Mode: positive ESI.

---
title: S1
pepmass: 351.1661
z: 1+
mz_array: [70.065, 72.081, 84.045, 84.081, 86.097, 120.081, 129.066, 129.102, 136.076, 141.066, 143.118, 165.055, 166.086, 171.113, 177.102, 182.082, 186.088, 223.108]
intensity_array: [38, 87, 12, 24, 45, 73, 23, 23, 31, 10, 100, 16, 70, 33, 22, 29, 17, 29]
ion: ["C4H8N+", "C4H10N+", "C4H6NO+", "C5H10N+", "C5H12N+", "C8H10N+", "C5H9N2O2+", "C6H13N2O+", "C8H10NO+", "C6H9N2O2+", "C7H15N2O+", "C9H9O3+", "C9H12NO2+", "C8H15N2O2+", "C10H13N2O+", "C9H12NO3+", "C7H12N3O3+", "C11H15N2O3+"]
Assignment: Ion C16H23N4O5+, likely [M+H]+ of C16H22N4O5; structure open. Confidence 0.75. RT 1.2 min.
Chance of each structure for C16H22N4O5 [M+H]+: 0.21 CC(N)C(=O)NCC(=O)NCC(=O)NC(Cc1ccccc1)C(=O)O (in silico); 0.79 something else

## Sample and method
Sample origin: Bacteroides massiliensis
Mass spectrometer: Q Exactive
Preparation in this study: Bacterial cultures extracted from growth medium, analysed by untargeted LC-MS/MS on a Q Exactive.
Sample metadata: treatment: no bile acids (control); material: bacterial culture; time: 72 h; strain: G000312445 | Phocaeicola massiliensis B84634 = Timone 84634 = DSM 17679 = JCM 13223
Project: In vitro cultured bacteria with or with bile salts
